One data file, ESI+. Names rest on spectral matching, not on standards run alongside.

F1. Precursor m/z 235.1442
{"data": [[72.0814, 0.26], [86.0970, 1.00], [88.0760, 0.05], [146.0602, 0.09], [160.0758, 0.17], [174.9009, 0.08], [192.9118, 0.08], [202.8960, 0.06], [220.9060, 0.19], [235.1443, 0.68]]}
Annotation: The ion is C13H19N2O2+. This ion alone may not settle the call. tR 276 s. Collision energy 40.
Annotated peaks: 72.0814 = C4H10N+ | 86.0970 = C5H12N+ | 88.0760 = C4H10NO+ | 146.0602 = C9H8NO+ loss of C4H11NO | 160.0758 = C10H10NO+ loss of C3H9NO | 235.1443 = C13H19N2O2+ precursor

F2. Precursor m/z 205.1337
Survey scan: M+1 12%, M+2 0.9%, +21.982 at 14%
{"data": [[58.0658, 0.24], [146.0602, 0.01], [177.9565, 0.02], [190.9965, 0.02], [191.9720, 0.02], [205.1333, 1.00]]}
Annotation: Likely formula C12H16N2O ([M+H]+, ion C12H17N2O+). tR 277 s. Collision energy 40.
Annotated peaks: 58.0658 = C3H8N+ | 146.0602 = C9H8NO+ loss of C3H9N | 205.1333 = C12H17N2O+ precursor
Chance of each structure for C12H16N2O [M+H]+: N-Methylcytisine, CN1CC2CC(C1)c1cccc(=O)n1C2: 0.49 | something else: 0.51

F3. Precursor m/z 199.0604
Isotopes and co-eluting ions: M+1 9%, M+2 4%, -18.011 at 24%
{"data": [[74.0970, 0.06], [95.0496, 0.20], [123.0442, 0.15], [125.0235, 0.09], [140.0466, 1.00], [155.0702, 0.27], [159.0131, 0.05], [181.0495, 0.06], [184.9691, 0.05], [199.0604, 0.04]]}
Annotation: Putatively Syringic acid (C9H10O5, [M+H]+): C(=O)(O)c1cc(OC)c(O)c(OC)c1. Compound class: Benzene and substituted derivatives. tR 278 s. Collision energy 40.
Annotated peaks: 95.0496 = C6H7O+ | 123.0442 = C7H7O2+ loss of C2H4O3 | 125.0235 = C6H5O3+ loss of C3H6O2 | 140.0466 = C7H8O3+• | 155.0702 = C8H11O3+ loss of CO2 | 181.0495 = C9H9O4+ loss of H2O | 199.0604 = C9H11O5+ precursor

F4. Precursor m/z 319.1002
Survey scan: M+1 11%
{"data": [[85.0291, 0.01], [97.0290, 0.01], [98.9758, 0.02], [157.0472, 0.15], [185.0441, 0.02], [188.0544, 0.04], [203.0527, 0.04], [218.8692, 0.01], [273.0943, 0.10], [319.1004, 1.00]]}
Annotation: Likely formula C11H20O9 ([M+Na]+, ion C11H20NaO9+). tR 282 s. Collision energy 40.
Annotated peaks: 85.0291 = C4H5O2+ | 97.0290 = C5H5O2+ | 157.0472 = C5H10NaO4+ | 185.0441 = C8H9O5+ | 203.0527 = C6H12NaO6+ | 273.0943 = C10H18NaO7+ loss of CH2O2 | 319.1004 = C11H20NaO9+ precursor

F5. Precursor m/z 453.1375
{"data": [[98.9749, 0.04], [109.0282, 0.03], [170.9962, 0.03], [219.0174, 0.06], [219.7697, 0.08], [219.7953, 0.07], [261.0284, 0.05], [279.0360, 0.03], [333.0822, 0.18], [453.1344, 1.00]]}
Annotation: No annotation. tR 284 s. Collision energy 40.

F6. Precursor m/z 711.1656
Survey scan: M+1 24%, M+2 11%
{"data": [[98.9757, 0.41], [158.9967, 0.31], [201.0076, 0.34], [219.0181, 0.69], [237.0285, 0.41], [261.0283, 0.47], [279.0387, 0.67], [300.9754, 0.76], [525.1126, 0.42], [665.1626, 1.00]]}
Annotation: No annotation. tR 285 s. Collision energy 40.

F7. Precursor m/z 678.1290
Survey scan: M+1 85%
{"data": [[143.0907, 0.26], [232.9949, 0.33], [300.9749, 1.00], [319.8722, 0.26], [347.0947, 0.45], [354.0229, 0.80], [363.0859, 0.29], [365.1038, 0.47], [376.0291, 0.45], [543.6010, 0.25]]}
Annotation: Unknown. tR 286 s. Collision energy 40.

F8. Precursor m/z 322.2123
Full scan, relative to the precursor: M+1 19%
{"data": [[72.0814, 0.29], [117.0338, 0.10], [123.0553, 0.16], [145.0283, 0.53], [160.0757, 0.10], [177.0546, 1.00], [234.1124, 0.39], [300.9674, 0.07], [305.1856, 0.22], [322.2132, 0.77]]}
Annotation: Likely formula C17H27N3O3 ([M+H]+, ion C17H28N3O3+). tR 286 s. Collision energy 40.
Annotated peaks: 72.0814 = C4H10N+ | 117.0338 = C8H5O+ | 123.0553 = C6H7N2O+ | 145.0283 = C9H5O2+ | 160.0757 = C10H10NO+ | 177.0546 = C10H9O3+ | 234.1124 = C13H16NO3+ loss of C4H12N2 | 305.1856 = C17H25N2O3+ loss of NH3 | 322.2132 = C17H28N3O3+ precursor
Chance of each structure for C17H27N3O3 [M+H]+: COc1cc(C=CC(=O)NCCCCNCCCN)ccc1O: 0.30 | COc1cc(C=CC(=O)NCCCNCCCCN)ccc1O (in silico): 0.07 | something else: 0.63

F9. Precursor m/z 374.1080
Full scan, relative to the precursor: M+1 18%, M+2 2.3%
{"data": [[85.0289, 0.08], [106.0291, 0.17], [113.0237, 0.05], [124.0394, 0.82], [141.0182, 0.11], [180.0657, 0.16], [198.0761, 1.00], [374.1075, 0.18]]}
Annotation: The ion is C15H20NO10+. Class: Organooxygen compounds. tR 287 s. Collision energy 40.
Annotated peaks: 85.0289 = C4H5O2+ | 106.0291 = C6H4NO+ | 113.0237 = C5H5O3+ | 124.0394 = C6H6NO2+ | 141.0182 = C6H5O4+ | 180.0657 = C9H10NO3+ | 198.0761 = C9H12NO4+ | 374.1075 = C15H20NO10+ precursor

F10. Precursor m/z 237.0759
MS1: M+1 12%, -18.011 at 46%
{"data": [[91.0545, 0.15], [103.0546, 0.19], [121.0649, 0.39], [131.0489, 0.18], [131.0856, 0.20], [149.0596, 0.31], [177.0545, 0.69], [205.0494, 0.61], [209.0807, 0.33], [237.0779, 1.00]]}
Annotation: No confident match or formula. tR 287 s. Collision energy 40.

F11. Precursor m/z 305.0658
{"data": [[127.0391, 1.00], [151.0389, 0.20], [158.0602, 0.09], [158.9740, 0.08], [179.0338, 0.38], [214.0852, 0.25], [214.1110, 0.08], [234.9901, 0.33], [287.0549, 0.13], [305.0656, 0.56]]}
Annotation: Likely formula C15H12O7 ([M+H]+, ion C15H13O7+). tR 292 s. Collision energy 40.
Annotated peaks: 127.0391 = C6H7O3+ | 151.0389 = C8H7O3+ | 179.0338 = C9H7O4+ | 287.0549 = C15H11O6+ loss of H2O | 305.0656 = C15H13O7+ precursor
Chance of each structure for C15H12O7 [M+H]+: O=C1c2c(O)cc(O)cc2OC(c2c(O)cccc2O)C1O: 0.07 | OC1=Cc2c(O)cc(O)cc2OC1(O)c1ccc(O)c(O)c1: 0.06 | Oc1cc(O)c2c(c1)OC1c3c(O)cc(O)cc3OC2C1O (in silico): 0.04 | O=C1c2c(O)cc(O)cc2OCC1c1c(O)cc(O)cc1O (in silico): 0.03 | something else: 0.80

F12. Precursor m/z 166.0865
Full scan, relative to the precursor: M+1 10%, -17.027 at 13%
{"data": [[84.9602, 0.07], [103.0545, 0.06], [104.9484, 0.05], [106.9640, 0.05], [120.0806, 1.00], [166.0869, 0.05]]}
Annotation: The ion is C9H12NO2+. tR 294 s. Collision energy 40.
Annotated peaks: 103.0545 = C8H7+ loss of CH5NO2 | 120.0806 = C8H10N+ loss of CH2O2 | 166.0869 = C9H12NO2+ precursor

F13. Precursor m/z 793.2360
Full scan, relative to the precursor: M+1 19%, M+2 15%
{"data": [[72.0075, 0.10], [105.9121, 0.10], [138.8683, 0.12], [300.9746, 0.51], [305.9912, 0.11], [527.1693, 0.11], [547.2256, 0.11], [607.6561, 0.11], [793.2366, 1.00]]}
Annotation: Not annotated. tR 296 s. Collision energy 40.

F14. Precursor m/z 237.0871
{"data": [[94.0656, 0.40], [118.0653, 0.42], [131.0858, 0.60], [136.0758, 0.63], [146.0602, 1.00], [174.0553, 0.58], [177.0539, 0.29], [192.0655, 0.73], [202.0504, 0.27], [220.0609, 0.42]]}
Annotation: Level 3: C11H12N2O4 | [M+H]+ | Formylkynurenine or isomer | NC(CC(=O)c1ccccc1NC=O)C(=O)O. tR 296 s. Collision energy 40.
Annotated peaks: 94.0656 = C6H8N+ | 118.0653 = C8H8N+ | 136.0758 = C8H10NO+ | 146.0602 = C9H8NO+ loss of C2H5NO3 | 174.0553 = C10H8NO2+ loss of CH5NO2 | 192.0655 = C10H10NO3+ loss of CH3NO | 202.0504 = C11H8NO3+ loss of H2O + NH3 | 220.0609 = C11H10NO4+ loss of NH3

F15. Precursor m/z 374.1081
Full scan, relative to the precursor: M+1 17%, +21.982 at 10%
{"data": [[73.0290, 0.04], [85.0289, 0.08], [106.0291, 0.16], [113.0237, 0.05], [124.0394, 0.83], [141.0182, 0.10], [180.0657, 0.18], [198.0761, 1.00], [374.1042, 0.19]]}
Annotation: The ion is C15H20NO10+. Class: Organooxygen compounds. tR 297 s. Collision energy 40.
Annotated peaks: 73.0290 = C3H5O2+ | 85.0289 = C4H5O2+ | 106.0291 = C6H4NO+ | 113.0237 = C5H5O3+ | 124.0394 = C6H6NO2+ | 141.0182 = C6H5O4+ | 180.0657 = C9H10NO3+ | 198.0761 = C9H12NO4+

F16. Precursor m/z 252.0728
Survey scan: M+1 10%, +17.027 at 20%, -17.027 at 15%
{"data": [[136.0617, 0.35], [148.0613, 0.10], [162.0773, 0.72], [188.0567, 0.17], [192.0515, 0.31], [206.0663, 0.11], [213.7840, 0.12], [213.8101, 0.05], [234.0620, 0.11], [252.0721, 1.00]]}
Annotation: The ion is C9H10N5O4+. tR 298 s. Collision energy 40.
Annotated peaks: 162.0773 = C7H8N5+ loss of C2H2O4 | 188.0567 = C8H6N5O+ loss of CH2O2 + H2O | 192.0515 = C7H6N5O2+ loss of C2H4O2 | 234.0620 = C9H8N5O3+ loss of H2O | 252.0721 = C9H10N5O4+ precursor

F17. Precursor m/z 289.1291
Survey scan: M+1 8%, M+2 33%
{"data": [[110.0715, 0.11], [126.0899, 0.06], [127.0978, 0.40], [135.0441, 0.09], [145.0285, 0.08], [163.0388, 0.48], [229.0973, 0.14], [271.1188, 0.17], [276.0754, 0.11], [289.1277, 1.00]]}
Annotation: Unassigned. tR 300 s. Collision energy 40.

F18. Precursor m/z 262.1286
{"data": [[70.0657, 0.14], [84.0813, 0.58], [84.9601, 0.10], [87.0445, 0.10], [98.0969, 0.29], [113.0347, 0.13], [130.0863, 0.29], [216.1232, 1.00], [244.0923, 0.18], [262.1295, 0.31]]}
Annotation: Likely formula C11H19NO6 ([M+H]+, ion C11H20NO6+). tR 301 s. Collision energy 40.
Annotated peaks: 70.0657 = C4H8N+ | 84.0813 = C5H10N+ | 87.0445 = C4H7O2+ | 98.0969 = C6H12N+ | 130.0863 = C6H12NO2+ | 216.1232 = C10H18NO4+ loss of CH2O2 | 262.1295 = C11H20NO6+ precursor

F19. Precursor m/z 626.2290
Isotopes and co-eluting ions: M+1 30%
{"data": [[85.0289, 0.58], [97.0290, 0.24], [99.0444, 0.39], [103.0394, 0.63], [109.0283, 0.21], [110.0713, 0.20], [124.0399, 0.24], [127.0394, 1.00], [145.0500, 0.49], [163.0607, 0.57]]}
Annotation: The ion is C25H40NO17+. Class: Saccharolipids. tR 302 s. Collision energy 40.
Annotated peaks: 85.0289 = C4H5O2+ | 97.0290 = C5H5O2+ | 99.0444 = C5H7O2+ | 103.0394 = C4H7O3+ | 109.0283 = C6H5O2+ | 127.0394 = C6H7O3+ | 145.0500 = C6H9O4+ | 163.0607 = C6H11O5+

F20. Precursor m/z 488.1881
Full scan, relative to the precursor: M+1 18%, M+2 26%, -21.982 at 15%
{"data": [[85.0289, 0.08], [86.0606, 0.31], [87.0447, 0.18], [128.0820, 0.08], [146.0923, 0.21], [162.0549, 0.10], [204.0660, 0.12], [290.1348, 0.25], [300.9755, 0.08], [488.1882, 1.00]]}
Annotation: Likely formula C20H29N3O11 ([M+H]+, ion C20H30N3O11+). tR 303 s. Collision energy 40.
Annotated peaks: 85.0289 = C4H5O2+ | 86.0606 = C4H8NO+ | 87.0447 = C4H7O2+ | 128.0820 = C5H10N3O+ | 146.0923 = C5H12N3O2+ | 162.0549 = C9H8NO2+ | 204.0660 = C11H10NO3+ | 290.1348 = C11H20N3O6+ | 488.1882 = C20H30N3O11+ precursor
Chance of each structure for C20H29N3O11 [M+H]+: COc1cc(C(=O)O)cc(OC)c1OC1OC(COC(=O)CCCN=C(N)N)C(O)C(O)C1O (in silico): 0.21 | something else: 0.79

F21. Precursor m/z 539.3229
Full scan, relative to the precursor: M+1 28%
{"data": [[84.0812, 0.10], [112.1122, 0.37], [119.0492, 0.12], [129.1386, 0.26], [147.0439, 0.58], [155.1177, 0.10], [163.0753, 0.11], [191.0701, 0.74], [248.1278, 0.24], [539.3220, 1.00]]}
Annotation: Likely formula C30H42N4O5 ([M+H]+, ion C30H43N4O5+). tR 304 s. Collision energy 40.
Annotated peaks: 84.0812 = C5H10N+ | 112.1122 = C7H14N+ | 119.0492 = C8H7O+ | 129.1386 = C7H17N2+ | 147.0439 = C9H7O2+ | 155.1177 = C8H15N2O+ | 163.0753 = C10H11O2+ | 191.0701 = C11H11O3+ | 539.3220 = C30H43N4O5+ precursor
Chance of each structure for C30H42N4O5 [M+H]+: COc1ccc(C=CC(=O)N2CCCCNCCCNC(c3ccc(O)cc3)CC(=O)NCCC2)cc1OC (in silico): 0.13 | something else: 0.87

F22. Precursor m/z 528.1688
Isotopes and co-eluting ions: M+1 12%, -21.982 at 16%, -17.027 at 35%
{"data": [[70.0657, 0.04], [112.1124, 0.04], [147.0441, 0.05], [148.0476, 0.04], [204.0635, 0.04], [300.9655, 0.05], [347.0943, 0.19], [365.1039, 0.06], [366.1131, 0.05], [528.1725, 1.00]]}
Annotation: Likely formula C21H31NO13 ([M+Na]+, ion C21H31NNaO13+). tR 306 s. Collision energy 40.
Annotated peaks: 70.0657 = C4H8N+ | 112.1124 = C7H14N+ | 147.0441 = C9H7O2+ | 204.0635 = C9H11NNaO3+ | 347.0943 = C12H20NaO10+ | 528.1725 = C21H31NNaO13+ precursor

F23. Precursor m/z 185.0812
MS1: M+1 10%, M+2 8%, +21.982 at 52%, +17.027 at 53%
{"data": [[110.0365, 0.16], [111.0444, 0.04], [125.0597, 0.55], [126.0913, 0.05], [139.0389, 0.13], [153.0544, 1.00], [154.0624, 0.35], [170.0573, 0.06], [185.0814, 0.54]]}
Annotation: Level 2: 3,4,5-Trimethoxyphenol | C9H12O4 | [M+H]+ | COc1cc(O)cc(OC)c1OC. Belongs to Benzenoids / Phenols. tR 306 s. Collision energy 40.
Annotated peaks: 110.0365 = C6H6O2+• | 111.0444 = C6H7O2+ loss of C3H6O2 | 125.0597 = C7H9O2+ loss of C2H4O2 | 139.0389 = C7H7O3+ loss of C2H6O | 153.0544 = C8H9O3+ loss of CH4O | 154.0624 = C8H10O3+• | 185.0814 = C9H13O4+ precursor

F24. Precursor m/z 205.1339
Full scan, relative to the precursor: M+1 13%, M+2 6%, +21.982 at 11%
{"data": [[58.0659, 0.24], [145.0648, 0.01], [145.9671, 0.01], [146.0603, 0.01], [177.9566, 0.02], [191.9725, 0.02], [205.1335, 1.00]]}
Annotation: Likely formula C12H16N2O ([M+H]+, ion C12H17N2O+). tR 308 s. Collision energy 40.
Annotated peaks: 58.0659 = C3H8N+ | 145.0648 = C10H9O+ loss of C2H8N2 | 146.0603 = C9H8NO+ loss of C3H9N | 205.1335 = C12H17N2O+ precursor
Chance of each structure for C12H16N2O [M+H]+: N-Methylcytisine, CN1CC2CC(C1)c1cccc(=O)n1C2: 0.49 | something else: 0.51

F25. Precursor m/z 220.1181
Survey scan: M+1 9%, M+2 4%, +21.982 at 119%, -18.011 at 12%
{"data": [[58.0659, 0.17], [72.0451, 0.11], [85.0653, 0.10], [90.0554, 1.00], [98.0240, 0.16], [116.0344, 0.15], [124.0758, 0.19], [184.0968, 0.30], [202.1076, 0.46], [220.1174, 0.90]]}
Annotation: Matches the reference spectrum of pantothenic acid. Formula C9H17NO5, ion [M+H]+, structure CC(C)(CO)C(O)C(=O)NCCC(=O)O. tR 310 s. Collision energy 40.
Annotated peaks: 72.0451 = C3H6NO+ | 85.0653 = C5H9O+ | 90.0554 = C3H8NO2+ | 98.0240 = C4H4NO2+ | 116.0344 = C4H6NO3+ from *C(=O)NCCC(=O)O | 124.0758 = C7H10NO+ loss of C2H8O4 | 184.0968 = C9H14NO3+ loss of 2 H2O | 202.1076 = C9H16NO4+ loss of H2O | 220.1174 = C9H18NO5+ precursor

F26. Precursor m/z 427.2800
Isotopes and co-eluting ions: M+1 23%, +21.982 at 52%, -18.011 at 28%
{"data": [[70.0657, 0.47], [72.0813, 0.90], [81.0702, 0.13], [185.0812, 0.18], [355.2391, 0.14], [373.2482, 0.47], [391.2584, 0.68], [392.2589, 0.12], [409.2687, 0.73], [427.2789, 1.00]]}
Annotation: Best ion formula, uncertain: C22H39N2O6+. tR 312 s. Collision energy 40.
Annotated peaks: 70.0657 = C4H8N+ | 72.0813 = C4H10N+ | 81.0702 = C6H9+ | 185.0812 = C9H13O4+ | 355.2391 = C22H31N2O2+ loss of H8O4 | 373.2482 = C22H33N2O3+ loss of 3 H2O | 391.2584 = C22H35N2O4+ loss of 2 H2O | 427.2789 = C22H39N2O6+ precursor

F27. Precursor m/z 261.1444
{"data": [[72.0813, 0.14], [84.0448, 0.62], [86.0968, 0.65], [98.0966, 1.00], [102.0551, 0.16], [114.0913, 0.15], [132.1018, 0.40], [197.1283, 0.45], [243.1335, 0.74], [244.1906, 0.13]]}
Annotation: Likely formula C11H20N2O5 ([M+H]+, ion C11H21N2O5+). Class: Carboxylic acids and derivatives. tR 313 s. Collision energy 40.
Annotated peaks: 72.0813 = C4H10N+ | 84.0448 = C4H6NO+ | 86.0968 = C5H12N+ | 98.0966 = C6H12N+ | 102.0551 = C4H8NO2+ | 114.0913 = C6H12NO+ | 132.1018 = C6H14NO2+ | 197.1283 = C10H17N2O2+ loss of CH2O2 + H2O | 243.1335 = C11H19N2O4+ loss of H2O
Chance of each structure for C11H20N2O5 [M+H]+: glutamylisoleucine, CCC(C)C(NC(=O)C(N)CCC(=O)O)C(=O)O: 0.08 | Glu-Leu, CC(C)CC(NC(=O)C(N)CCC(=O)O)C(=O)O: 0.07 | something else: 0.85

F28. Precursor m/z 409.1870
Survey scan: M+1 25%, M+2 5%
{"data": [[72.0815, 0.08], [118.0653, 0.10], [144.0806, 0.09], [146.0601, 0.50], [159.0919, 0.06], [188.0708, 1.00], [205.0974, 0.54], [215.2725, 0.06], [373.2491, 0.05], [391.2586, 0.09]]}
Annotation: The ion is C22H25N4O4+. Class: Indoles and derivatives. tR 314 s. Collision energy 40.
Annotated peaks: 72.0815 = C4H10N+ | 118.0653 = C8H8N+ | 144.0806 = C10H10N+ | 146.0601 = C9H8NO+ | 159.0919 = C10H11N2+ | 188.0708 = C11H10NO2+ | 205.0974 = C11H13N2O2+

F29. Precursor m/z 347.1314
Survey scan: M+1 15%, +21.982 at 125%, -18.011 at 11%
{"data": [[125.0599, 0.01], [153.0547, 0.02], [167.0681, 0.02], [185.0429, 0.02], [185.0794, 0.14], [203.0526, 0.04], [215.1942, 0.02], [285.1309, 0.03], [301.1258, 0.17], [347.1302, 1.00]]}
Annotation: Likely formula C13H24O9 ([M+Na]+, ion C13H24NaO9+). tR 314 s. Collision energy 40.
Annotated peaks: 125.0599 = C7H9O2+ | 153.0547 = C8H9O3+ | 167.0681 = C7H12NaO3+ | 185.0429 = C6H10NaO5+ | 185.0794 = C7H14NaO4+ | 203.0526 = C6H12NaO6+ | 285.1309 = C12H22NaO6+ loss of CH2O3 | 301.1258 = C12H22NaO7+ loss of CH2O2 | 347.1302 = C13H24NaO9+ precursor

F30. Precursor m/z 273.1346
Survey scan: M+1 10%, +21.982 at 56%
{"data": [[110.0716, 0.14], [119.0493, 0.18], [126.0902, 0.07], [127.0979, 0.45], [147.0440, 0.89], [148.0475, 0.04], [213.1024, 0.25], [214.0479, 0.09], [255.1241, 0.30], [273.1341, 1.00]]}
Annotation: Likely formula C14H16N4O2 ([M+H]+, ion C14H17N4O2+). tR 316 s. Collision energy 40.
Annotated peaks: 110.0716 = C5H8N3+ | 119.0493 = C8H7O+ | 127.0979 = C5H11N4+ | 147.0440 = C9H7O2+ | 213.1024 = C13H13N2O+ loss of CH4N2O | 255.1241 = C14H15N4O+ loss of H2O | 273.1341 = C14H17N4O2+ precursor

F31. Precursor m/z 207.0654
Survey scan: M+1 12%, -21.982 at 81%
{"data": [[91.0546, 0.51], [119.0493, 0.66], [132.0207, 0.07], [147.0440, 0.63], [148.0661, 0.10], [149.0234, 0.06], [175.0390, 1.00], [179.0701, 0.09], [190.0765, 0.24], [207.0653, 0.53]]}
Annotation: The ion is C11H11O4+. Class: Cinnamic acids and derivatives. tR 317 s. Collision energy 40.
Annotated peaks: 91.0546 = C7H7+ | 119.0493 = C8H7O+ loss of C3H4O3 | 147.0440 = C9H7O2+ loss of C2H4O2 | 149.0234 = C8H5O3+ loss of C3H6O | 175.0390 = C10H7O3+ loss of CH4O | 179.0701 = C10H11O3+ loss of CO | 207.0653 = C11H11O4+ precursor

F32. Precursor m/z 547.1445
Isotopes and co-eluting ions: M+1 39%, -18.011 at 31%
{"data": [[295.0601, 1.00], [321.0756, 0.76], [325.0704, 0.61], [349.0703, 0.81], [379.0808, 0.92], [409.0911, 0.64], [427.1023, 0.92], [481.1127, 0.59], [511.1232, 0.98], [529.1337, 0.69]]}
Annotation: No confident match or formula. tR 317 s. Collision energy 40.

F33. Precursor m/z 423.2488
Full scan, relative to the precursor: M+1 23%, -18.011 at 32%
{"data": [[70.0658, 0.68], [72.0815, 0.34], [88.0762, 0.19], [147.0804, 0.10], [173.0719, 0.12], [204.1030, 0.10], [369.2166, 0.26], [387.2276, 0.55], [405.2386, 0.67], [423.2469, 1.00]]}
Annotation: Best ion formula, uncertain: C22H35N2O6+. tR 317 s. Collision energy 40.
Annotated peaks: 70.0658 = C4H8N+ | 72.0815 = C4H10N+ | 88.0762 = C4H10NO+ | 147.0804 = C10H11O+ | 173.0719 = C10H9N2O+ | 204.1030 = C12H14NO2+ | 369.2166 = C22H29N2O3+ loss of 3 H2O | 387.2276 = C22H31N2O4+ loss of 2 H2O | 405.2386 = C22H33N2O5+ loss of H2O | 423.2469 = C22H35N2O6+ precursor

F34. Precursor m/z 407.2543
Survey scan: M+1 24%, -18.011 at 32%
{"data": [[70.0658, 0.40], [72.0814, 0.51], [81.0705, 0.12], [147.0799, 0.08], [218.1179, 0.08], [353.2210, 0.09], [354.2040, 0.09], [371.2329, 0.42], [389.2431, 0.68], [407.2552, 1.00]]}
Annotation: Best ion formula, uncertain: C22H35N2O5+. tR 317 s. Collision energy 40.
Annotated peaks: 70.0658 = C4H8N+ | 72.0814 = C4H10N+ | 81.0705 = C6H9+ | 147.0799 = C10H11O+ | 218.1179 = C13H16NO2+ | 353.2210 = C19H31NO5+• | 371.2329 = C22H31N2O3+ loss of 2 H2O | 389.2431 = C22H33N2O4+ loss of H2O | 407.2552 = C22H35N2O5+ precursor

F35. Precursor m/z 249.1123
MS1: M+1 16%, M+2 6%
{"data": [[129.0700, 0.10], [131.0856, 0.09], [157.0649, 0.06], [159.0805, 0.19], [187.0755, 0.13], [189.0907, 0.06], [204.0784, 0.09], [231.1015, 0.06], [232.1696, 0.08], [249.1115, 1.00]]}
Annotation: The ion is C14H17O4+. tR 318 s. Collision energy 40.
Annotated peaks: 129.0700 = C10H9+ | 131.0856 = C10H11+ | 157.0649 = C11H9O+ loss of C3H8O3 | 159.0805 = C11H11O+ loss of C3H6O3 | 187.0755 = C12H11O2+ loss of C2H6O2 | 189.0907 = C12H13O2+ loss of C2H4O2 | 204.0784 = C12H12O3+• | 231.1015 = C14H15O3+ loss of H2O | 249.1115 = C14H17O4+ precursor

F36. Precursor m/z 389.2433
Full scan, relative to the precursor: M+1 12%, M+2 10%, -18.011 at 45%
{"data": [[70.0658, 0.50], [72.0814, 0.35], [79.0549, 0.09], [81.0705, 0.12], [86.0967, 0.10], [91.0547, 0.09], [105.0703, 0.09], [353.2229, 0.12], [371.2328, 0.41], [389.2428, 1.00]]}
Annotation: Best ion formula, uncertain: C22H33N2O4+. tR 320 s. Collision energy 40.
Annotated peaks: 70.0658 = C4H8N+ | 72.0814 = C4H10N+ | 79.0549 = C6H7+ | 81.0705 = C6H9+ | 86.0967 = C5H12N+ | 91.0547 = C7H7+ | 105.0703 = C8H9+ | 353.2229 = C22H29N2O2+ loss of 2 H2O | 371.2328 = C22H31N2O3+ loss of H2O | 389.2428 = C22H33N2O4+ precursor

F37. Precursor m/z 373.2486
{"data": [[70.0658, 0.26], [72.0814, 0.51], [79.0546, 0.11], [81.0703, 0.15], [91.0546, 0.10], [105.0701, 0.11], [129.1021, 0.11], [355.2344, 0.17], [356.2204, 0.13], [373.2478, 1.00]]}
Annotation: The ion is C22H33N2O3+. tR 320 s. Collision energy 40.
Annotated peaks: 70.0658 = C4H8N+ | 72.0814 = C4H10N+ | 79.0546 = C6H7+ | 81.0703 = C6H9+ | 91.0546 = C7H7+ | 105.0701 = C8H9+ | 129.1021 = C6H13N2O+ | 373.2478 = C22H33N2O3+ precursor

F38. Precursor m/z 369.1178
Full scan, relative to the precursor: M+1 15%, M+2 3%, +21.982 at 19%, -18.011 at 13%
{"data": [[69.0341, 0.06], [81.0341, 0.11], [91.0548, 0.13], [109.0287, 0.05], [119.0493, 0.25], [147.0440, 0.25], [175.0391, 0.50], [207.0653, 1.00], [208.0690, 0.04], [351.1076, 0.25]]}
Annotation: The ion is C17H21O9+. Class: Cinnamic acids and derivatives. tR 320 s. Collision energy 40.
Annotated peaks: 69.0341 = C4H5O+ | 81.0341 = C5H5O+ | 91.0548 = C7H7+ | 109.0287 = C6H5O2+ | 119.0493 = C8H7O+ | 147.0440 = C9H7O2+ | 175.0391 = C10H7O3+ | 207.0653 = C11H11O4+ | 351.1076 = C17H19O8+ loss of H2O

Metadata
Species: Triticum aestivum
MS platform: Thermo Q Exactive HF-X Orbitrap
Method: positive polarity, C18
Strain: Zhoumai 22
Extract: 80% methanol
Material: grain
This injection: chromatography: Reversed phase; Thermo Hypersil GOLD C18 (100 x 2.1mm, 1.9um); cultivar: ZM22
Dataset: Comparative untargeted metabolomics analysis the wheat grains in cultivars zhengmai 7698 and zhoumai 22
